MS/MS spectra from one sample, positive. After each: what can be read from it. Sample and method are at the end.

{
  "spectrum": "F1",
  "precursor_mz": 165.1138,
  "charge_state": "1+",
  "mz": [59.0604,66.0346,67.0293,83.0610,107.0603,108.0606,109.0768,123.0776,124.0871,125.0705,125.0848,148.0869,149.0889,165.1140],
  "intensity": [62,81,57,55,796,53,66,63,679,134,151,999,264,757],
  "ann": ["C2H7N2+","C4H4N+ loss of C4H9N3","C3H3N2+ loss of C5H10N2","C4H7N2+ loss of C4H6N2","C6H7N2+ loss of C2H6N2","","C6H9N2+ loss of C2H4N2","","C6H10N3+ loss of C2H3N","","","C8H10N3+ loss of NH3","","C8H13N4+ precursor"]
}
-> The ion is C8H13N4+. Retention 11.7 min.

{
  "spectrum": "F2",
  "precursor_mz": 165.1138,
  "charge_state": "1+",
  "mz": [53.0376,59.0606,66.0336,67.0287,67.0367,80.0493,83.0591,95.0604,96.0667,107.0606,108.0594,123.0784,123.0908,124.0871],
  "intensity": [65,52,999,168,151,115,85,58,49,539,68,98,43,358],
  "ann": ["C4H5+","C2H7N2+","C4H4N+ loss of C4H9N3","C3H3N2+ loss of C5H10N2","","C5H6N+ loss of C3H7N3","","C5H7N2+ loss of C3H6N2","","C6H7N2+ loss of C2H6N2","","","C7H11N2+ loss of CH2N2","C6H10N3+ loss of C2H3N"]
}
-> The ion is C8H13N4+. Retention 11.7 min.

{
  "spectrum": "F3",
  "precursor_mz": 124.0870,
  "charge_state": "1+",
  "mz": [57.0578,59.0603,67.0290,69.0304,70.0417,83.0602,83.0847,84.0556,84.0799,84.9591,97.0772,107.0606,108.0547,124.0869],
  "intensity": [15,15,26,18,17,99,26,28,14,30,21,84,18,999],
  "ann": ["","C2H7N2+ loss of C4H3N","C3H3N2+ loss of C3H7N","","","C4H7N2+ loss of C2H3N","","C3H6N3+ loss of C3H4","C5H10N+ loss of CN2","","","C6H7N2+ loss of NH3","C5H6N3+ loss of CH4","C6H10N3+ precursor"]
}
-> The ion is C6H10N3+. Retention 11.7 min.

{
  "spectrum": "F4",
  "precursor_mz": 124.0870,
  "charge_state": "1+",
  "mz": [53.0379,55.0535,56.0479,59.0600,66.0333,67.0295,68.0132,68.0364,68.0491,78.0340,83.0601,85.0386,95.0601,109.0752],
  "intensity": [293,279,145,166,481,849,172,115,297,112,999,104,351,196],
  "ann": ["C4H5+ loss of C2H5N3","C4H7+ loss of C2H3N3","","C2H7N2+ loss of C4H3N","C4H4N+ loss of C2H6N2","C3H3N2+ loss of C3H7N","","","C4H6N+ loss of C2H4N2","C5H4N+ loss of CH6N2","C4H7N2+ loss of C2H3N","","C5H7N2+ loss of CH3N",""]
}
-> The ion is C6H10N3+. Likely class: Diazines. Retention 11.7 min.

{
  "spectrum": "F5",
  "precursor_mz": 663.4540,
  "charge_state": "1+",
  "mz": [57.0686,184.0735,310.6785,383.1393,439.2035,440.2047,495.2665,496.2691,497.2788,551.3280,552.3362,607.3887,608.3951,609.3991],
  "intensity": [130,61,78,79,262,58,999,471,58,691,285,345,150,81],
  "ann": ["","","","C22H24O4P+","C26H32O4P+","","C30H40O4P+","","","C34H48O4P+","C34H49O4P+•","C38H56O4P+ loss of C4H8","",""]
}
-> [M+H]+ of Tris(2,4-di-tert-butylphenyl)phosphate (C42H63O4P); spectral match. CC(C)(C)c1ccc(OP(=O)(Oc2ccc(C(C)(C)C)cc2C(C)(C)C)Oc2ccc(C(C)(C)C)cc2C(C)(C)C)c(C(C)(C)C)c1. Compound class: Organic phosphoric acids and derivatives. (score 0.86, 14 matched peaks). Retention 11.7 min.

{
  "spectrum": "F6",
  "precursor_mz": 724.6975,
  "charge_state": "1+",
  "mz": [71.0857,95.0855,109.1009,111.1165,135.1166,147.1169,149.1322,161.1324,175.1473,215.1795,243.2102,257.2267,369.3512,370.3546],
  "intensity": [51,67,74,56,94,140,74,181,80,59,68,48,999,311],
  "ann": ["C5H11+","C7H11+","C8H13+","C8H15+","C10H15+","C11H15+","C11H17+","C12H17+","C13H19+","C16H23+","C18H27+","C19H29+","C27H45+",""]
}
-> Lipid: CE 22:1 (C49H86O2, [M+NH4]+). Double-bond position and branching are not determined. Retention 11.8 min.

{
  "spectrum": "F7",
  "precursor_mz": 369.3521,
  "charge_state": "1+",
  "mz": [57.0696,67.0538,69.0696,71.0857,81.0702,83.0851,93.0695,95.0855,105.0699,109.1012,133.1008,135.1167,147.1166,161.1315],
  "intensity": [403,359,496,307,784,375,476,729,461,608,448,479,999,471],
  "ann": ["C4H9+","C5H7+","C5H9+","C5H11+","C6H9+","C6H11+","C7H9+","C7H11+","C8H9+","C8H13+","C10H13+","C10H15+","C11H15+","C12H17+"]
}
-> The ion is C27H45+. Likely class: Steroids and steroid derivatives. Retention 11.8 min.

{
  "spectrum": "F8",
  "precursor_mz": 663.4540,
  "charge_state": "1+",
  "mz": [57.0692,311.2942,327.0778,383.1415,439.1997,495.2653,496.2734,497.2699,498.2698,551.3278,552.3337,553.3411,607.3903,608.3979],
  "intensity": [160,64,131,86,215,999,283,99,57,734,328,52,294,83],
  "ann": ["","","C18H16O4P+","C22H24O4P+","","C30H40O4P+","C30H41O4P+•","","","C34H48O4P+","","","C38H56O4P+ loss of C4H8",""]
}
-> Neutral formula C42H63O4P ([M+H]+); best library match Tris(2,4-di-tert-butylphenyl)phosphate, SMILES CC(C)(C)c1ccc(OP(=O)(Oc2ccc(C(C)(C)C)cc2C(C)(C)C)Oc2ccc(C(C)(C)C)cc2C(C)(C)C)c(C(C)(C)C)c1. Compound class: Organic phosphoric acids and derivatives. Retention 11.8 min.

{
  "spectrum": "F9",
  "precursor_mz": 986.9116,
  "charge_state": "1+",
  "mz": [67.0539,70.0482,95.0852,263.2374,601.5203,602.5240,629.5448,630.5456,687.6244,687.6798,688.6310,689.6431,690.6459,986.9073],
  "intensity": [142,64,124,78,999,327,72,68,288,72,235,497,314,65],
  "ann": ["C5H7+","","C7H11+","C18H31O+","C39H69O4+","","","C40H72NO4+","","","","C45H85O4+","","C63H120NO6+ precursor"]
}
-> [M+NH4]+ of TG 60:3, C63H116O6 (rule-based lipid annotation). Retention 11.9 min.

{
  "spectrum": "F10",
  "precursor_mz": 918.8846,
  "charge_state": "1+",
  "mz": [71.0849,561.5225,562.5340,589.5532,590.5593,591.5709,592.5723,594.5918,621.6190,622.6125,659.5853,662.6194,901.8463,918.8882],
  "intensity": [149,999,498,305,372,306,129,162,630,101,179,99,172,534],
  "ann": ["C5H11+","C37H69O3+","","C39H73O3+","","C39H75O3+","","","C41H81O3+","C40H80NO3+","","","","C59H116NO5+ precursor"]
}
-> Best ion formula, uncertain: C59H116NO5+. Retention 12.0 min.

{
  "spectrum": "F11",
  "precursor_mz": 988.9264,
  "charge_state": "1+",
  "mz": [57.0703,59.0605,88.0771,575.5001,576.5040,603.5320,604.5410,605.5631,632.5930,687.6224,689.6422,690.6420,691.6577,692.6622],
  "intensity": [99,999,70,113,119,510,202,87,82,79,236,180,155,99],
  "ann": ["C4H9+","","","","","C39H71O4+","C39H72O4+•","","","","C45H85O4+","","C45H87O4+",""]
}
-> Lipid: TG 60:2 (C63H118O6, [M+NH4]+). Retention 12.1 min.

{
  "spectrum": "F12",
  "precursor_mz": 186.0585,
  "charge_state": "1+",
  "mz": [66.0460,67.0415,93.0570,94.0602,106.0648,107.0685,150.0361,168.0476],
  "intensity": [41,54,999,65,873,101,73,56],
  "ann": ["","","C6H7N+•","","C7H8N+ loss of CH4O2S","","","C8H10NOS+ loss of H2O"]
}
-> The ion is C8H12NO2S+. Likely class: Pyridines and derivatives. Retention 12.1 min.

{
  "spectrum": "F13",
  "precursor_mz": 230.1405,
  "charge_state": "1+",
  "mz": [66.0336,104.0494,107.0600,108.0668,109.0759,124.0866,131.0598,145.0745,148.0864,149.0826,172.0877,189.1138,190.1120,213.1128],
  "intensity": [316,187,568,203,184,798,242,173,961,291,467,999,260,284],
  "ann": ["C4H4N+","C7H6N+","C6H7N2+","","C6H9N2+","C6H10N3+","C8H7N2+ loss of C4H9N3","","C8H10N3+ loss of C4H6N2","C7H9N4+ loss of C5H7N","C10H10N3+ loss of C2H6N2","C10H13N4+ loss of C2H3N","","C12H13N4+ loss of NH3"]
}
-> Best ion formula, uncertain: C12H16N5+. Retention 12.1 min.

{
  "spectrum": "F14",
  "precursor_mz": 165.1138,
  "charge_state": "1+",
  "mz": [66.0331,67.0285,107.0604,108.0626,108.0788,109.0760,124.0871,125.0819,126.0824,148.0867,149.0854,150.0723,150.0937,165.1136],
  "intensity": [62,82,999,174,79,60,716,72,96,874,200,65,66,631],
  "ann": ["C4H4N+ loss of C4H9N3","C3H3N2+ loss of C5H10N2","C6H7N2+ loss of C2H6N2","","","C6H9N2+ loss of C2H4N2","C6H10N3+ loss of C2H3N","C5H9N4+ loss of C3H4","","C8H10N3+ loss of NH3","","","","C8H13N4+ precursor"]
}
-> The ion is C8H13N4+. Retention 12.2 min.

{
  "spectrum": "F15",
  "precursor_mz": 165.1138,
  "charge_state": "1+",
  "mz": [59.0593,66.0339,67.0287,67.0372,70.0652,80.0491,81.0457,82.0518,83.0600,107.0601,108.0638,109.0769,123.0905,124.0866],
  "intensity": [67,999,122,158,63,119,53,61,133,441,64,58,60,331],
  "ann": ["C2H7N2+","C4H4N+ loss of C4H9N3","C3H3N2+ loss of C5H10N2","","C4H8N+ loss of C4H5N3","C5H6N+ loss of C3H7N3","","","C4H7N2+ loss of C4H6N2","C6H7N2+ loss of C2H6N2","","C6H9N2+ loss of C2H4N2","","C6H10N3+ loss of C2H3N"]
}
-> The ion is C8H13N4+. Retention 12.2 min.

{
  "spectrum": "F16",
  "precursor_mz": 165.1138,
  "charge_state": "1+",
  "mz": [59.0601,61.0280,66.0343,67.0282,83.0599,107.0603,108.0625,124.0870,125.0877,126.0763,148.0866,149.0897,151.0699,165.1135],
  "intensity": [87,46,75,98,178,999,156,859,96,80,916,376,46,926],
  "ann": ["C2H7N2+","","C4H4N+ loss of C4H9N3","C3H3N2+ loss of C5H10N2","C4H7N2+ loss of C4H6N2","C6H7N2+ loss of C2H6N2","","C6H10N3+ loss of C2H3N","","","C8H10N3+ loss of NH3","","","C8H13N4+ precursor"]
}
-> The ion is C8H13N4+. Retention 12.2 min.

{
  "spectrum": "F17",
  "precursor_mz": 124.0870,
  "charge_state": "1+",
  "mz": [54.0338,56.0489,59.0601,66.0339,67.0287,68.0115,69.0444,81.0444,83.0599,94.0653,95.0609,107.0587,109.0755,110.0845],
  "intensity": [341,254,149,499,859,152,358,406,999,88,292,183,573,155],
  "ann": ["C3H4N+ loss of C3H6N2","C3H6N+ loss of C3H4N2","C2H7N2+ loss of C4H3N","C4H4N+ loss of C2H6N2","C3H3N2+ loss of C3H7N","","C3H5N2+ loss of C3H5N","C4H5N2+ loss of C2H5N","C4H7N2+ loss of C2H3N","","C5H7N2+ loss of CH3N","","",""]
}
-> The ion is C6H10N3+. Retention 12.2 min.

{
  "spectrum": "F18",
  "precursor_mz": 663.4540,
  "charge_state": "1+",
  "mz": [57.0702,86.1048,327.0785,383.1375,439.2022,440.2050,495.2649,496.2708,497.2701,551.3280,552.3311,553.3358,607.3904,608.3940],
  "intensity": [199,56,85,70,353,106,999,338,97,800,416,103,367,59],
  "ann": ["","","C18H16O4P+","","C26H32O4P+","","C30H40O4P+","","","C34H48O4P+","","","C38H56O4P+ loss of C4H8",""]
}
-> Neutral formula C42H63O4P ([M+H]+); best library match Tris(2,4-di-tert-butylphenyl)phosphate, SMILES CC(C)(C)c1ccc(OP(=O)(Oc2ccc(C(C)(C)C)cc2C(C)(C)C)Oc2ccc(C(C)(C)C)cc2C(C)(C)C)c(C(C)(C)C)c1. Retention 12.3 min.

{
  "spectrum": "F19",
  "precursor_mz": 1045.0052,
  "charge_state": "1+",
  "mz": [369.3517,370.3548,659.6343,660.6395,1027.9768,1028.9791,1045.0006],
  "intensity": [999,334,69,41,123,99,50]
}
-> Not annotated. Retention 12.3 min.

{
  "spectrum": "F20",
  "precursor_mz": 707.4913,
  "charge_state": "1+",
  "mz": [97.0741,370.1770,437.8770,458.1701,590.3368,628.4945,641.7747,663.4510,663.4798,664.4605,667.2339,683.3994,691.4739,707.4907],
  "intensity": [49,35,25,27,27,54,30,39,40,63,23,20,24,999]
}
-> Not annotated. Retention 12.5 min.

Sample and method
Organism or sample type: Mus musculus
Study design: Metabolite profiles of mouse gastric antrum and corpus tissue are compared with their isolated glands. The design supports comparing antrum with corpus, and each tissue with its isolated glands.
Method: lipidomics CSH positive MS/MS
Material: gastric antrum isolated glands
Data set: Metabolomics Workbench ST000354 - GNPS - Metabolite comparison of mouse gastric tissue and glands
